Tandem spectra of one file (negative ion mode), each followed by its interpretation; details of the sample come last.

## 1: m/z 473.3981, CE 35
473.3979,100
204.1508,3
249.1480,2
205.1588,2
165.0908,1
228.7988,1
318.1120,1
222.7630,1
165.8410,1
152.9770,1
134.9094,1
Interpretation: Likely formula C31H54O3 ([M-H]-, ion C31H53O3-). Likely class: Benzene and substituted derivatives. Elutes at 498 s.
Candidates for C31H54O3 [M-H]-, with the chance of each: hexadecyl 3,5-ditert-butyl-4-hydroxybenzoate, CCCCCCCCCCCCCCCCOC(=O)c1cc(C(C)(C)C)c(O)c(C(C)(C)C)c1, p=0.46; hexadecyl 3,5-dibutyl-4-hydroxybenzoate, CCCCCCCCCCCCCCCCOC(=O)c1cc(CCCC)c(O)c(CCCC)c1, p=0.12; hexadecyl 4-hydroxy-3,5-bis(2-methylpropyl)benzoate, CCCCCCCCCCCCCCCCOC(=O)c1cc(CC(C)C)c(O)c(CC(C)C)c1, p=0.04; none of these, p=0.38
Annotated peaks: m/z 165.0908 C10H13O2-; m/z 204.1508 C14H20O-•; m/z 205.1588 C14H21O-; m/z 249.1480 C15H21O3-; m/z 473.3979 precursor

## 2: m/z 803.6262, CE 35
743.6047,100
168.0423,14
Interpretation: [M+HCOO]- of SM 38:1;O2, C43H87N2O6P. Elutes at 499 s.
Annotated peaks: m/z 168.0423 C4H11NO4P-; m/z 743.6047 C42H84N2O6P-

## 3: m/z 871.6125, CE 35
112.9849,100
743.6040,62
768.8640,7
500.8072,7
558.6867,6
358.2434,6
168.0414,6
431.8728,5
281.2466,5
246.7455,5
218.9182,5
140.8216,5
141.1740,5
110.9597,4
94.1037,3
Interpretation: Composition C45H89N2NaO10P-; not identified further. This ion alone may not settle the call. Elutes at 499 s.
Annotated peaks: m/z 112.9849 C2H2NaO4-; m/z 281.2466 C18H33O2-; m/z 743.6040 C42H84N2O6P-

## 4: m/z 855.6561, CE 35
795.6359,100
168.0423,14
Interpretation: [M+HCOO]- of SM 42:3;O2, C47H91N2O6P. Elutes at 500 s.
Annotated peaks: m/z 168.0423 C4H11NO4P-; m/z 795.6359 C46H88N2O6P-

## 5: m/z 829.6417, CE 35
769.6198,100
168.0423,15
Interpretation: [M+HCOO]- of SM 40:2;O2, C45H89N2O6P. Elutes at 504 s.
Annotated peaks: m/z 168.0423 C4H11NO4P-; m/z 769.6198 C44H86N2O6P-

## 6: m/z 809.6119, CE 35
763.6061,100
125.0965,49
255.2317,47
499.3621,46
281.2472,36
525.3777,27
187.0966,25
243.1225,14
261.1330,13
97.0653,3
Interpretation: Composition C47H85O10-; not identified further. Likely class: Glycerolipids. Elutes at 505 s.
Annotated peaks: m/z 125.0965 C8H13O-; m/z 187.0966 C9H15O4-; m/z 243.1225 C12H19O5-; m/z 255.2317 C16H31O2-; m/z 261.1330 C12H21O6-; m/z 281.2472 C18H33O2-; m/z 499.3621 C28H51O7-; m/z 525.3777 C30H53O7-; m/z 763.6061 C46H83O8-

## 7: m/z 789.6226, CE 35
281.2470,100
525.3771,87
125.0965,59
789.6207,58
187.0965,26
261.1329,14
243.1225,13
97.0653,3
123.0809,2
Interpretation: Ion formula probably C48H85O8-. Elutes at 509 s.
Annotated peaks: m/z 125.0965 C8H13O-; m/z 187.0965 C9H15O4-; m/z 243.1225 C12H19O5-; m/z 261.1329 C12H21O6-; m/z 281.2470 C18H33O2-; m/z 525.3771 C30H53O7-; m/z 789.6207 precursor

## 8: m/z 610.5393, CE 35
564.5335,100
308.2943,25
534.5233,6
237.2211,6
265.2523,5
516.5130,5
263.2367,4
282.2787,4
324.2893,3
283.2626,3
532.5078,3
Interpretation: Composition C37H72NO5-; not identified further. Likely class: Sphingolipids. Elutes at 514 s.
Annotated peaks: m/z 237.2211 C16H29O-; m/z 265.2523 C18H33O-; m/z 308.2943 C20H38NO-; m/z 516.5130 C35H66NO-; m/z 534.5233 C35H68NO2-; m/z 564.5335 C36H70NO3-

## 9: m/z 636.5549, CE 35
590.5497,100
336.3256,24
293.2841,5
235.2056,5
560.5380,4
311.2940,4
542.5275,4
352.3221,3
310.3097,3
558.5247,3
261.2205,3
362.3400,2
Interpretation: Composition C39H74NO5-; not identified further. Likely class: Fatty Acyls. Elutes at 519 s.
Annotated peaks: m/z 235.2056 C16H27O-; m/z 293.2841 C20H37O-; m/z 336.3256 C22H42NO-; m/z 560.5380 C37H70NO2-; m/z 590.5497 C38H72NO3-

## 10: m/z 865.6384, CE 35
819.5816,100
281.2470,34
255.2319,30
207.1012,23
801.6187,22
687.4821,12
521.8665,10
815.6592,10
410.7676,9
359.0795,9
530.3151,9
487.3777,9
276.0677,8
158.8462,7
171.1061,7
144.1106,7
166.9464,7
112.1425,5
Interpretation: Composition C47H91N2NaO8P-; not identified further. This ion alone may not settle the call. Elutes at 521 s.
Annotated peaks: m/z 255.2319 C16H31O2-; m/z 281.2470 C18H33O2-; m/z 687.4821 C37H70NO8P-•; m/z 819.5816 C46H85NaO8P-

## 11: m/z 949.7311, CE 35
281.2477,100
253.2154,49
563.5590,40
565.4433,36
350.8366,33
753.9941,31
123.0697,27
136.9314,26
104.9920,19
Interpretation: Not annotated. Elutes at 521 s.

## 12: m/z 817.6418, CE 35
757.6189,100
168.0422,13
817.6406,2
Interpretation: [M+HCOO]- of SM 39:1;O2, C44H89N2O6P. Elutes at 522 s.
Annotated peaks: m/z 168.0422 C4H11NO4P-; m/z 757.6189 C43H86N2O6P-; m/z 817.6406 precursor

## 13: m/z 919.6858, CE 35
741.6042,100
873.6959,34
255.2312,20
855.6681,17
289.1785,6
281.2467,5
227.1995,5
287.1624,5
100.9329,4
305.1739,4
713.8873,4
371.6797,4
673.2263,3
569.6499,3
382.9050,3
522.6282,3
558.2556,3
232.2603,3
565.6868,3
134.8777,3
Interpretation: Unassigned. Elutes at 526 s.

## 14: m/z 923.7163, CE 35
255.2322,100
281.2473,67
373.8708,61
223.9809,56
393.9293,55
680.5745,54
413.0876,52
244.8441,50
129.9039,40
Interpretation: Unassigned. Elutes at 526 s.

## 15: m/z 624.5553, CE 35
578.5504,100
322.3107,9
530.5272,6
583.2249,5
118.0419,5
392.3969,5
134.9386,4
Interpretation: Composition C38H74NO5-; not identified further. Likely class: Sphingolipids. Elutes at 538 s.
Annotated peaks: m/z 322.3107 C21H40NO-; m/z 530.5272 C36H68NO-; m/z 578.5504 C37H72NO3-

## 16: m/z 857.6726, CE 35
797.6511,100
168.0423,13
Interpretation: [M+HCOO]- of SM 42:2;O2, C47H93N2O6P. Elutes at 538 s.
Annotated peaks: m/z 168.0423 C4H11NO4P-; m/z 797.6511 C46H90N2O6P-

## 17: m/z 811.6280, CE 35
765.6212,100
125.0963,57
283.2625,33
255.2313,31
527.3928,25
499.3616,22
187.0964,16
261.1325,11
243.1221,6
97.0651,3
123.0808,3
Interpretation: Composition C47H87O10-; not identified further. Likely class: Glycerolipids. Elutes at 541 s.
Annotated peaks: m/z 125.0963 C8H13O-; m/z 187.0964 C9H15O4-; m/z 243.1221 C12H19O5-; m/z 255.2313 C16H31O2-; m/z 261.1325 C12H21O6-; m/z 283.2625 C18H35O2-; m/z 499.3616 C28H51O7-; m/z 527.3928 C30H55O7-; m/z 765.6212 C46H85O8-

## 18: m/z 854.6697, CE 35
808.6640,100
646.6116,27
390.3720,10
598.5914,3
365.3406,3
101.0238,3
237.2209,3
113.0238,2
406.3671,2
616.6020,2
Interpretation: Composition C49H92NO10-; not identified further. Elutes at 552 s.
Annotated peaks: m/z 390.3720 C26H48NO-; m/z 646.6116 C42H80NO3-; m/z 808.6640 C48H90NO8-

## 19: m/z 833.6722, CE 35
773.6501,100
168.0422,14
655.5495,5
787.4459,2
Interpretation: [M+HCOO]- of SM 40:0;O2, C45H93N2O6P (rule-based lipid annotation). Elutes at 556 s.
Annotated peaks: m/z 168.0422 C4H11NO4P-; m/z 773.6501 C44H90N2O6P-

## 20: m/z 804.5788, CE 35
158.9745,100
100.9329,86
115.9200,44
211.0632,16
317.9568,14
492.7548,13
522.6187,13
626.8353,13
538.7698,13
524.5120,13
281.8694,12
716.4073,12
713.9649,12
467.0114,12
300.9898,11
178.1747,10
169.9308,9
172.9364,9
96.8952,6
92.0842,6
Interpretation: Not annotated. Elutes at 558 s.

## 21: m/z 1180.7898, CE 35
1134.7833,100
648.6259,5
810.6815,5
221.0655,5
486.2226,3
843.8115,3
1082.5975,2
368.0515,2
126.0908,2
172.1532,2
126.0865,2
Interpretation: Composition C61H114NO20-; not identified further. Likely class: Sphingolipids. Elutes at 558 s.
Annotated peaks: m/z 221.0655 C8H13O7-; m/z 1134.7833 C60H112NO18-

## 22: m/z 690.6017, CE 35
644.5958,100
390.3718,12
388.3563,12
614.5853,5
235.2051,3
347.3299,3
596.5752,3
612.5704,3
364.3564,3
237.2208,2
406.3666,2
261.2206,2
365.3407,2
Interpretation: Composition C43H80NO5-; not identified further. Elutes at 561 s.
Annotated peaks: m/z 388.3563 C26H46NO-; m/z 390.3718 C26H48NO-; m/z 614.5853 C41H76NO2-; m/z 644.5958 C42H78NO3-

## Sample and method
Sample origin: Homo sapiens
Instrument: Obitrap ID-X Tribrid
Time: 2-10 days (fresh, pre-placement)
Clinical group: deceased body donor
Material: tibial bone
Method: HILIC, negative ESI, metabolomics
Decomposition stage: Fresh
Dataset: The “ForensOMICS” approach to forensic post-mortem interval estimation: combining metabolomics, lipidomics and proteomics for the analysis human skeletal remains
